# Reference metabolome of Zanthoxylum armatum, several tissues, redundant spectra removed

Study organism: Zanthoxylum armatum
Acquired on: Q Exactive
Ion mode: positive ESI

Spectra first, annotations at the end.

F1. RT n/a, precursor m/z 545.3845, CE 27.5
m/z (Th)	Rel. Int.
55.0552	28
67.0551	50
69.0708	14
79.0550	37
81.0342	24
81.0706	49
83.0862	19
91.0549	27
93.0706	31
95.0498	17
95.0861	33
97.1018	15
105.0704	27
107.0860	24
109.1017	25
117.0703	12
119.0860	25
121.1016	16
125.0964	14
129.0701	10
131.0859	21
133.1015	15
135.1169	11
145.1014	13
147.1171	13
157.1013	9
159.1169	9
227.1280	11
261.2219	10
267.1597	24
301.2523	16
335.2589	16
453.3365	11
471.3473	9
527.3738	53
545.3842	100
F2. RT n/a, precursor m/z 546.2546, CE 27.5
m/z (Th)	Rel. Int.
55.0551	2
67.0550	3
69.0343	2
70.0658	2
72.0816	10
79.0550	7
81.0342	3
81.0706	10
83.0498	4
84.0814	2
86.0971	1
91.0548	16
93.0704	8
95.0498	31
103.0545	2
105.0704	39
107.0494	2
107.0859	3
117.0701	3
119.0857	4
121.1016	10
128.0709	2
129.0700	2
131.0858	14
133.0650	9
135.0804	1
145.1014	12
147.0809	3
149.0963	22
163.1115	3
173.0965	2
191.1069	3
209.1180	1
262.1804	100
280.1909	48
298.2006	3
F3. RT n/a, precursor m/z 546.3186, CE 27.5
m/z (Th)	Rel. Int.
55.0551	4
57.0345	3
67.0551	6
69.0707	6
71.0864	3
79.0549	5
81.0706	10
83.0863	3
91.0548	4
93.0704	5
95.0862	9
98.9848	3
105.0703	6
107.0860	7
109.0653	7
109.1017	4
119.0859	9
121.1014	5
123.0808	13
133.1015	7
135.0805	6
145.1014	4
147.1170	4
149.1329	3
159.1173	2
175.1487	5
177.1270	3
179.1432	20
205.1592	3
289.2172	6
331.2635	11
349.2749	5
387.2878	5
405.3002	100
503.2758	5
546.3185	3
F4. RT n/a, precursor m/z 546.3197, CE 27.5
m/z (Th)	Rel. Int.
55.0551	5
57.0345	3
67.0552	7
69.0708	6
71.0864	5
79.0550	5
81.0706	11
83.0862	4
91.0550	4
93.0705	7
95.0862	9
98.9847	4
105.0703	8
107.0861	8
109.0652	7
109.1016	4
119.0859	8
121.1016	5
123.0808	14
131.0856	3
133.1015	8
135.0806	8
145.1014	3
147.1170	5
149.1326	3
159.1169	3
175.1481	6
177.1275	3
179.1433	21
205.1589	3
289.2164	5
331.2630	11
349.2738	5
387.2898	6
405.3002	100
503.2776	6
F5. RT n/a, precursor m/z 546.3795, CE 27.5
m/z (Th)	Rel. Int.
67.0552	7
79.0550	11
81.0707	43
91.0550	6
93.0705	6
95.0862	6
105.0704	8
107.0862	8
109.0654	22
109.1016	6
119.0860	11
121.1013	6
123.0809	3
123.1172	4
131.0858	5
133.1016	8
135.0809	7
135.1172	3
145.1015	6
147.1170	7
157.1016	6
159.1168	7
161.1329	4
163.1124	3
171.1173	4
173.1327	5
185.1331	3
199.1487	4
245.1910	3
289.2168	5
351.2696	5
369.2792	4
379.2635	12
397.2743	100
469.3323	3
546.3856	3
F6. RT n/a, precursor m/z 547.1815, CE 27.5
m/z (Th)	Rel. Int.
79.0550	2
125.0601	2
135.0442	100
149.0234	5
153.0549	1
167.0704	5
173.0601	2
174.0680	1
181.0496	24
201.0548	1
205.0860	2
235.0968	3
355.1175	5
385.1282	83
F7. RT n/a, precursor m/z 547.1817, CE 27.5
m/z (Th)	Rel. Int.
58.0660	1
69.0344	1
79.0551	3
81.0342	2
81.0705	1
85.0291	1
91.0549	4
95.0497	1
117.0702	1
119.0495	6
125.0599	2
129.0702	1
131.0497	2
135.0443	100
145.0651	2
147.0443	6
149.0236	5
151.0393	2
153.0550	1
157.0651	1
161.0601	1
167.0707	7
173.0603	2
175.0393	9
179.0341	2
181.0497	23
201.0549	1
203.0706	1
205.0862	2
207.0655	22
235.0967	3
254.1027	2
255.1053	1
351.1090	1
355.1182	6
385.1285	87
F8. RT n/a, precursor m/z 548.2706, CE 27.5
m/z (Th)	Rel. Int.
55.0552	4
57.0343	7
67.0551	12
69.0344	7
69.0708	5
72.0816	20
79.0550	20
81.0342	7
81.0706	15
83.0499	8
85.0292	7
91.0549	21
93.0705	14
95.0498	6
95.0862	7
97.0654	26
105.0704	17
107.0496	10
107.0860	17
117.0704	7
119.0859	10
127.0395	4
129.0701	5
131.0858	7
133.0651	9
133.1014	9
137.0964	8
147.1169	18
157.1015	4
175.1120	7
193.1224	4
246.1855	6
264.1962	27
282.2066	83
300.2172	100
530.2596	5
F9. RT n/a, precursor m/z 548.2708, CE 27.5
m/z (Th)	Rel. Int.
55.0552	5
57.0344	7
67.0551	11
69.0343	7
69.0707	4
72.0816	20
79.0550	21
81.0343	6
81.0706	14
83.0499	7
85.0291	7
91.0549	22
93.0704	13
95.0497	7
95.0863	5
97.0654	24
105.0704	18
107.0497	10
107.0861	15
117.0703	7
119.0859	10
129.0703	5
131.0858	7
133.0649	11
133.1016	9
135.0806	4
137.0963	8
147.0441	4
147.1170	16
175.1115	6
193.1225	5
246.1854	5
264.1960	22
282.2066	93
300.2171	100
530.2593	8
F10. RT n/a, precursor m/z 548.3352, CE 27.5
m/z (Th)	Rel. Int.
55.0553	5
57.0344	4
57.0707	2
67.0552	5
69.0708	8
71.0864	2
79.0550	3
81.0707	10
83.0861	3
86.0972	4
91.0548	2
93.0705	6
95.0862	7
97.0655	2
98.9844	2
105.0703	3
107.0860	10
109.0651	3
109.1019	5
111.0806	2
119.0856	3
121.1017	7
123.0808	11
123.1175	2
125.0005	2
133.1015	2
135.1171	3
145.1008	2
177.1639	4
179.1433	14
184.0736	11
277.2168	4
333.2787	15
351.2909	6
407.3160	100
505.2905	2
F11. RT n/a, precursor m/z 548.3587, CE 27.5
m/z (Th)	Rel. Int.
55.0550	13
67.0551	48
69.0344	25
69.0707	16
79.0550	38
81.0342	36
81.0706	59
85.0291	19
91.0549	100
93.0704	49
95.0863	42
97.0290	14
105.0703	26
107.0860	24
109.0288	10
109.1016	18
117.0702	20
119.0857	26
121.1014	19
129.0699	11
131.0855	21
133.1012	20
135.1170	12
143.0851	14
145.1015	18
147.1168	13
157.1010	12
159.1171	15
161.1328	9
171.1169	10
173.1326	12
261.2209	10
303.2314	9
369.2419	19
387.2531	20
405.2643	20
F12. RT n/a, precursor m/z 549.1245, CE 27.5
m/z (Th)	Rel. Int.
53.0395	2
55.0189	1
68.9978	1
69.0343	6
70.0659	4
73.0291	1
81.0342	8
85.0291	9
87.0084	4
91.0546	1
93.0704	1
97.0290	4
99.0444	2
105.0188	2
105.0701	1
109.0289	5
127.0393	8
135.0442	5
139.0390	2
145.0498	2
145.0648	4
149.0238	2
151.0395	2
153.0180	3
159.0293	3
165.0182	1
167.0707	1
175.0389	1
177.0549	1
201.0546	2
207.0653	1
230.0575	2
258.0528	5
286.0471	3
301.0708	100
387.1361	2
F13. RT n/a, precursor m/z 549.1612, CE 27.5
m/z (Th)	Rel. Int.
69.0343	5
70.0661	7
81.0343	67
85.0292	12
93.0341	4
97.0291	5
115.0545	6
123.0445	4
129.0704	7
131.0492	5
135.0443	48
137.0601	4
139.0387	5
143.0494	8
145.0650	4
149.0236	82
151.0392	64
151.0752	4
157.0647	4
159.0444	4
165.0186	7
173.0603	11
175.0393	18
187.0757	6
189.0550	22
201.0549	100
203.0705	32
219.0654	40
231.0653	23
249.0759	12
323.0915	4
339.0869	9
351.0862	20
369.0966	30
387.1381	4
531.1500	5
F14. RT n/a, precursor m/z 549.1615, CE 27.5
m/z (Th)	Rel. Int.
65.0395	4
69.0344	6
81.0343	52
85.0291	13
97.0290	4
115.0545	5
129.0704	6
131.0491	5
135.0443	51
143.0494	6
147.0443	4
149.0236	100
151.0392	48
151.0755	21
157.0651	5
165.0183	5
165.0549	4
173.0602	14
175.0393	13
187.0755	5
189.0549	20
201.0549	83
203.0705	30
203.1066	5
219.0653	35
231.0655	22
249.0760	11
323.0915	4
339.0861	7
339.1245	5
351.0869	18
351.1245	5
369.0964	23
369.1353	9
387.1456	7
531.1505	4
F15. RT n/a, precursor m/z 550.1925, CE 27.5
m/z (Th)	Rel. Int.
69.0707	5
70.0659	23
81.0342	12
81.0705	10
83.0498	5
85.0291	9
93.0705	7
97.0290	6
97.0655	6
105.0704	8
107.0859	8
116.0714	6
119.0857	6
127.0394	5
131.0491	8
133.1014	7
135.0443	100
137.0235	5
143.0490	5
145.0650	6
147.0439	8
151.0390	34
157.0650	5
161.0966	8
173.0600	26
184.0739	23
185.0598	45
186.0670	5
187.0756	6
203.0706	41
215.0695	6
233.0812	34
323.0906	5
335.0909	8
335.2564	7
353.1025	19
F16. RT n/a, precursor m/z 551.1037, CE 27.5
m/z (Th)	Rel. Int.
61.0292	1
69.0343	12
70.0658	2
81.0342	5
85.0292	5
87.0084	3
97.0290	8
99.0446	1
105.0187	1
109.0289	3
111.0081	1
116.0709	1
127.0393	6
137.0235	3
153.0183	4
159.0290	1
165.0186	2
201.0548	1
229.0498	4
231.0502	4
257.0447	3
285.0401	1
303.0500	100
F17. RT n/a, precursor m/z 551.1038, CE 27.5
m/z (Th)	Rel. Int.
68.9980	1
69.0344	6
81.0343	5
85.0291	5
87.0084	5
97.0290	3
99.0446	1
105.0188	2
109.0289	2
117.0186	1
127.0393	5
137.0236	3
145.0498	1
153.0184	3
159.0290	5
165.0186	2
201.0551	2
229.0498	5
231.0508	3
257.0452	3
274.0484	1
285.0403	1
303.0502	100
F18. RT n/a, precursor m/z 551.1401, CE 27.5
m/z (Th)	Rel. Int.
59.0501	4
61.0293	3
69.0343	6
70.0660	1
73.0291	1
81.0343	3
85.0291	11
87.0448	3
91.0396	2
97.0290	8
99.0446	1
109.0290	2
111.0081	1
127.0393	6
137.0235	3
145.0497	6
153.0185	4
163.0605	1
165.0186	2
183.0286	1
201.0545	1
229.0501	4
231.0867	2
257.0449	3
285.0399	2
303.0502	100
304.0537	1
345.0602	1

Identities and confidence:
F1 (545.3845): Ion formula C33H53O6+; adduct and structure open.
Fragment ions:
- 55.0552 C4H7+
- 67.0551 C5H7+
- 69.0708 C5H9+
- 79.0550 C6H7+
- 81.0342 C5H5O+
- 81.0706 C6H9+
- 83.0862 C6H11+
- 91.0549 C7H7+
- 93.0706 C7H9+
- 95.0498 C6H7O+
- 95.0861 C7H11+
- 97.1018 C7H13+
- 105.0704 C8H9+
- 107.0860 C8H11+
- 109.1017 C8H13+
- 117.0703 C9H9+
- 119.0860 C9H11+
- 121.1016 C9H13+
- 125.0964 C8H13O+
- 129.0701 C10H9+
- 131.0859 C10H11+
- 133.1015 C10H13+
- 135.1169 C10H15+
- 145.1014 C11H13+
- 147.1171 C11H15+
- 157.1013 C12H13+
- 159.1169 C12H15+
- 227.1280 C12H19O4+
- 261.2219 C18H29O+
- 267.1597 C15H23O4+
- 301.2523 C21H33O+
- 335.2589 C21H35O3+
- 453.3365 C30H45O3+ (C3H8O3 lost)
- 471.3473 C30H47O4+ (C3H6O2 lost)
- 527.3738 C33H51O5+ (H2O lost)
- 545.3842 C33H53O6+ (precursor)
F2 (546.2546): Ion formula C25H40NO12+; adduct and structure open. Estimated probability 0.99.
Fragment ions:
- 72.0816 C4H10N+
- 79.0550 C6H7+
- 81.0706 C6H9+
- 83.0498 C5H7O+
- 91.0548 C7H7+
- 93.0704 C7H9+
- 95.0498 C6H7O+
- 105.0704 C8H9+
- 121.1016 C9H13+
- 131.0858 C10H11+
- 133.0650 C9H9O+
- 145.1014 C11H13+
- 149.0963 C10H13O+
- 262.1804 C16H24NO2+
- 280.1909 C16H26NO3+
F3 (546.3186): Ion formula C27H49NO8P+; adduct and structure open. Class: Glycerophospholipids. Estimated probability 0.96.
Fragment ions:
- 55.0551 C4H7+
- 67.0551 C5H7+
- 69.0707 C5H9+
- 79.0549 C6H7+
- 81.0706 C6H9+
- 93.0704 C7H9+
- 95.0862 C7H11+
- 105.0703 C8H9+
- 107.0860 C8H11+
- 109.0653 C7H9O+
- 109.1017 C8H13+
- 119.0859 C9H11+
- 121.1014 C9H13+
- 123.0808 C8H11O+
- 133.1015 C10H13+
- 135.0805 C9H11O+
- 147.1170 C11H15+
- 175.1487 C13H19+
- 179.1432 C12H19O+
- 289.2172 C19H29O2+
- 331.2635 C22H35O2+
- 349.2749 C22H37O3+
- 405.3002 C25H41O4+
- 546.3185 C27H49NO8P+ (precursor)
F4 (546.3197): Ion formula C27H49NO8P+; adduct and structure open. Class: Glycerophospholipids. Estimated probability 0.96.
Fragment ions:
- 55.0551 C4H7+
- 67.0552 C5H7+
- 69.0708 C5H9+
- 71.0864 C5H11+
- 79.0550 C6H7+
- 81.0706 C6H9+
- 91.0550 C7H7+
- 93.0705 C7H9+
- 95.0862 C7H11+
- 105.0703 C8H9+
- 107.0861 C8H11+
- 109.0652 C7H9O+
- 119.0859 C9H11+
- 121.1016 C9H13+
- 123.0808 C8H11O+
- 133.1015 C10H13+
- 135.0806 C9H11O+
- 147.1170 C11H15+
- 175.1481 C13H19+
- 179.1433 C12H19O+
- 289.2164 C19H29O2+
- 331.2630 C22H35O2+
- 349.2738 C22H37O3+
- 387.2898 C25H39O3+
- 405.3002 C25H41O4+
- 503.2776 C25H44O8P+ (C2H5N lost)
F5 (546.3795): Ion C32H52NO6+, likely [M+NH4]+ of C32H48O6; structure open. Estimated probability 0.95.
Fragment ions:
- 67.0552 C5H7+
- 79.0550 C6H7+
- 81.0707 C6H9+
- 91.0550 C7H7+
- 93.0705 C7H9+
- 95.0862 C7H11+
- 105.0704 C8H9+
- 107.0862 C8H11+
- 109.0654 C7H9O+
- 109.1016 C8H13+
- 119.0860 C9H11+
- 121.1013 C9H13+
- 131.0858 C10H11+
- 133.1016 C10H13+
- 135.0809 C9H11O+
- 145.1015 C11H13+
- 147.1170 C11H15+
- 157.1016 C12H13+
- 159.1168 C12H15+
- 171.1173 C13H15+
- 173.1327 C13H17+
- 289.2168 C19H29O2+
- 351.2696 C25H35O+
- 397.2743 C26H37O3+
- 546.3856 C32H52NO6+ (precursor)
F6 (547.1815): Ion formula C27H31O12+; adduct and structure open. Class: Lignan glycosides.
Fragment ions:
- 135.0442 C8H7O2+
- 149.0234 C8H5O3+
- 167.0704 C9H11O3+
- 181.0496 C9H9O4+
- 355.1175 C20H19O6+
- 385.1282 C21H21O7+
F7 (547.1817): Ion formula C27H31O12+; adduct and structure open. Class: Lignan glycosides. Estimated probability 1.00.
Fragment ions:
- 91.0549 C7H7+
- 119.0495 C8H7O+
- 135.0443 C8H7O2+
- 147.0443 C9H7O2+
- 149.0236 C8H5O3+
- 167.0707 C9H11O3+
- 175.0393 C10H7O3+
- 181.0497 C9H9O4+
- 207.0655 C11H11O4+
- 355.1182 C20H19O6+
- 385.1285 C21H21O7+
F8 (548.2706): Ion formula C25H42NO12+; adduct and structure open. Estimated probability 0.99.
Fragment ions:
- 55.0552 C4H7+
- 57.0343 C3H5O+
- 67.0551 C5H7+
- 69.0344 C4H5O+
- 69.0708 C5H9+
- 72.0816 C4H10N+
- 79.0550 C6H7+
- 81.0342 C5H5O+
- 81.0706 C6H9+
- 83.0499 C5H7O+
- 85.0292 C4H5O2+
- 91.0549 C7H7+
- 93.0705 C7H9+
- 95.0498 C6H7O+
- 95.0862 C7H11+
- 97.0654 C6H9O+
- 105.0704 C8H9+
- 107.0496 C7H7O+
- 107.0860 C8H11+
- 117.0704 C9H9+
- 119.0859 C9H11+
- 129.0701 C10H9+
- 131.0858 C10H11+
- 133.0651 C9H9O+
- 133.1014 C10H13+
- 137.0964 C9H13O+
- 147.1169 C11H15+
- 175.1120 C12H15O+
- 193.1224 C12H17O2+
- 246.1855 C16H24NO+
- 264.1962 C16H26NO2+
- 282.2066 C16H28NO3+
- 300.2172 C16H30NO4+
- 530.2596 C25H40NO11+ (H2O lost)
F9 (548.2708): Ion formula C25H42NO12+; adduct and structure open.
Fragment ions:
- 55.0552 C4H7+
- 57.0344 C3H5O+
- 67.0551 C5H7+
- 69.0343 C4H5O+
- 69.0707 C5H9+
- 72.0816 C4H10N+
- 79.0550 C6H7+
- 81.0343 C5H5O+
- 81.0706 C6H9+
- 83.0499 C5H7O+
- 85.0291 C4H5O2+
- 91.0549 C7H7+
- 93.0704 C7H9+
- 95.0497 C6H7O+
- 95.0863 C7H11+
- 97.0654 C6H9O+
- 105.0704 C8H9+
- 107.0497 C7H7O+
- 107.0861 C8H11+
- 117.0703 C9H9+
- 119.0859 C9H11+
- 129.0703 C10H9+
- 131.0858 C10H11+
- 133.0649 C9H9O+
- 133.1016 C10H13+
- 135.0806 C9H11O+
- 137.0963 C9H13O+
- 147.0441 C9H7O2+
- 147.1170 C11H15+
- 175.1115 C12H15O+
- 193.1225 C12H17O2+
- 246.1854 C16H24NO+
- 264.1960 C16H26NO2+
- 282.2066 C16H28NO3+
- 300.2171 C16H30NO4+
- 530.2593 C25H40NO11+ (H2O lost)
F10 (548.3352): Ion formula C27H51NO8P+; adduct and structure open. Class: Glycerophospholipids.
Fragment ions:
- 55.0553 C4H7+
- 67.0552 C5H7+
- 69.0708 C5H9+
- 81.0707 C6H9+
- 86.0972 C5H12N+
- 93.0705 C7H9+
- 95.0862 C7H11+
- 107.0860 C8H11+
- 109.1019 C8H13+
- 121.1017 C9H13+
- 123.0808 C8H11O+
- 179.1433 C12H19O+
- 184.0736 C5H15NO4P+
- 277.2168 C18H29O2+
- 333.2787 C22H37O2+
- 351.2909 C22H39O3+
- 407.3160 C25H43O4+
F11 (548.3587): Ion formula C31H50NO7+; adduct and structure open.
Fragment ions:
- 55.0550 C4H7+
- 67.0551 C5H7+
- 69.0344 C4H5O+
- 69.0707 C5H9+
- 79.0550 C6H7+
- 81.0342 C5H5O+
- 81.0706 C6H9+
- 85.0291 C4H5O2+
- 91.0549 C7H7+
- 93.0704 C7H9+
- 95.0863 C7H11+
- 97.0290 C5H5O2+
- 105.0703 C8H9+
- 107.0860 C8H11+
- 109.0288 C6H5O2+
- 109.1016 C8H13+
- 117.0702 C9H9+
- 119.0857 C9H11+
- 121.1014 C9H13+
- 129.0699 C10H9+
- 131.0855 C10H11+
- 133.1012 C10H13+
- 135.1170 C10H15+
- 143.0851 C11H11+
- 145.1015 C11H13+
- 147.1168 C11H15+
- 157.1010 C12H13+
- 159.1171 C12H15+
- 161.1328 C12H17+
- 171.1169 C13H15+
- 173.1326 C13H17+
- 387.2531 C24H35O4+
- 405.2643 C24H37O5+
F12 (549.1245): Level 3: related to the [M+H]+ ion of Quercetin 3-O-malonylglucoside, O=C(O)CC(=O)OCC1OC(Oc2c(-c3ccc(O)c(O)c3)oc3cc(O)cc(O)c3c2=O)C(O)C(O)C1O, with +CH2 -O (-1.9793 Da). 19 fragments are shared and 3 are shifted. Likely C25H24O14, observed as [M+H]+. The formula is firmer than the structure.
Fragment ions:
- 53.0395 C4H5+
- 55.0189 C3H3O+
- 68.9978 C3HO2+
- 69.0343 C4H5O+
- 73.0291 C3H5O2+
- 81.0342 C5H5O+
- 85.0291 C4H5O2+
- 87.0084 C3H3O3+
- 93.0704 C7H9+
- 97.0290 C5H5O2+
- 99.0444 C5H7O2+
- 105.0188 C3H5O4+
- 109.0289 C6H5O2+
- 127.0393 C6H7O3+
- 135.0442 C8H7O2+
- 145.0498 C6H9O4+
- 145.0648 C10H9O+
- 149.0238 C8H5O3+
- 151.0395 C8H7O3+
- 153.0180 C7H5O4+
- 159.0293 C6H7O5+
- 165.0182 C8H5O4+
- 201.0546 C12H9O3+
- 301.0708 C16H13O6+
F13 (549.1612): Ion C26H29O13+, likely [M+H]+ of C26H28O13; structure open. Estimated probability 0.98.
Fragment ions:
- 69.0343 C4H5O+
- 81.0343 C5H5O+
- 85.0292 C4H5O2+
- 93.0341 C6H5O+
- 97.0291 C5H5O2+
- 115.0545 C9H7+
- 123.0445 C7H7O2+
- 129.0704 C10H9+
- 131.0492 C9H7O+
- 135.0443 C8H7O2+
- 137.0601 C8H9O2+
- 139.0387 C7H7O3+
- 143.0494 C10H7O+
- 145.0650 C10H9O+
- 149.0236 C8H5O3+
- 151.0392 C8H7O3+
- 151.0752 C9H11O2+
- 157.0647 C11H9O+
- 159.0444 C10H7O2+
- 165.0186 C8H5O4+
- 173.0603 C11H9O2+
- 175.0393 C10H7O3+
- 187.0757 C12H11O2+
- 189.0550 C11H9O3+
- 201.0549 C12H9O3+
- 203.0705 C12H11O3+
- 219.0654 C12H11O4+
- 231.0653 C13H11O4+
- 249.0759 C13H13O5+
- 323.0915 C19H15O5+
- 339.0869 C19H15O6+
- 351.0862 C20H15O6+
- 369.0966 C20H17O7+
- 531.1500 C26H27O12+ (H2O lost)
F14 (549.1615): Ion C26H29O13+, likely [M+H]+ of C26H28O13; structure open.
Fragment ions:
- 65.0395 C5H5+
- 69.0344 C4H5O+
- 81.0343 C5H5O+
- 85.0291 C4H5O2+
- 97.0290 C5H5O2+
- 115.0545 C9H7+
- 129.0704 C10H9+
- 131.0491 C9H7O+
- 135.0443 C8H7O2+
- 143.0494 C10H7O+
- 147.0443 C9H7O2+
- 149.0236 C8H5O3+
- 151.0392 C8H7O3+
- 151.0755 C9H11O2+
- 157.0651 C11H9O+
- 165.0183 C8H5O4+
- 173.0602 C11H9O2+
- 175.0393 C10H7O3+
- 187.0755 C12H11O2+
- 189.0549 C11H9O3+
- 201.0549 C12H9O3+
- 203.0705 C12H11O3+
- 203.1066 C13H15O2+
- 219.0653 C12H11O4+
- 231.0655 C13H11O4+
- 249.0760 C13H13O5+
- 339.0861 C19H15O6+
- 339.1245 C20H19O5+
- 351.0869 C20H15O6+
- 351.1245 C21H19O5+
- 369.1353 C21H21O6+
- 387.1456 C21H23O7+
- 531.1505 C26H27O12+ (H2O lost)
F15 (550.1925): Ion formula C26H32NO12+; adduct and structure open.
Fragment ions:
- 69.0707 C5H9+
- 81.0342 C5H5O+
- 81.0705 C6H9+
- 83.0498 C5H7O+
- 85.0291 C4H5O2+
- 93.0705 C7H9+
- 97.0290 C5H5O2+
- 97.0655 C6H9O+
- 105.0704 C8H9+
- 107.0859 C8H11+
- 119.0857 C9H11+
- 127.0394 C6H7O3+
- 131.0491 C9H7O+
- 133.1014 C10H13+
- 135.0443 C8H7O2+
- 137.0235 C7H5O3+
- 143.0490 C10H7O+
- 145.0650 C10H9O+
- 147.0439 C9H7O2+
- 151.0390 C8H7O3+
- 157.0650 C11H9O+
- 161.0966 C11H13O+
- 173.0600 C11H9O2+
- 184.0739 C9H12O4+•
- 185.0598 C12H9O2+
- 187.0756 C12H11O2+
- 203.0706 C12H11O3+
- 233.0812 C13H13O4+
- 353.1025 C20H17O6+
F16 (551.1037): Neutral formula C24H22O15 ([M+H]+); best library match Quercetin 3-O-malonylglucoside, SMILES O=C(O)CC(=O)OCC1OC(Oc2c(-c3ccc(O)c(O)c3)oc3cc(O)cc(O)c3c2=O)C(O)C(O)C1O. Stereochemistry is not determined. Compound class: Flavonoids.
Fragment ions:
- 61.0292 C2H5O2+
- 69.0343 C4H5O+
- 81.0342 C5H5O+
- 85.0292 C4H5O2+
- 87.0084 C3H3O3+
- 97.0290 C5H5O2+
- 99.0446 C5H7O2+
- 105.0187 C3H5O4+
- 109.0289 C6H5O2+
- 111.0081 C5H3O3+
- 127.0393 C6H7O3+
- 137.0235 C7H5O3+
- 153.0183 C7H5O4+
- 159.0290 C6H7O5+
- 165.0186 C8H5O4+
- 201.0548 C12H9O3+
- 229.0498 C13H9O4+
- 231.0502 C9H11O7+
- 257.0447 C14H9O5+
- 285.0401 C15H9O6+
- 303.0500 C15H11O7+
F17 (551.1038): Putatively Quercetin 3-O-malonylglucoside (C24H22O15, [M+H]+): O=C(O)CC(=O)OCC1OC(Oc2c(-c3ccc(O)c(O)c3)oc3cc(O)cc(O)c3c2=O)C(O)C(O)C1O Isomers are not excluded. Belongs to Phenylpropanoids and polyketides > Flavonoids.
Fragment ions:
- 68.9980 C3HO2+
- 69.0344 C4H5O+
- 81.0343 C5H5O+
- 85.0291 C4H5O2+
- 87.0084 C3H3O3+
- 97.0290 C5H5O2+
- 99.0446 C5H7O2+
- 105.0188 C3H5O4+
- 109.0289 C6H5O2+
- 117.0186 C4H5O4+
- 127.0393 C6H7O3+
- 137.0236 C7H5O3+
- 145.0498 C6H9O4+
- 153.0184 C7H5O4+
- 159.0290 C6H7O5+
- 165.0186 C8H5O4+
- 201.0551 C12H9O3+
- 229.0498 C13H9O4+
- 231.0508 C9H11O7+
- 257.0452 C14H9O5+
- 285.0403 C15H9O6+
- 303.0502 C15H11O7+
F18 (551.1401): Ion C25H27O14+, likely [M+H]+ of C25H26O14; structure open. Class: Flavonoids.
Fragment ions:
- 59.0501 C3H7O+
- 69.0343 C4H5O+
- 85.0291 C4H5O2+
- 97.0290 C5H5O2+
- 127.0393 C6H7O3+
- 145.0497 C6H9O4+
- 229.0501 C13H9O4+
- 303.0502 C15H11O7+
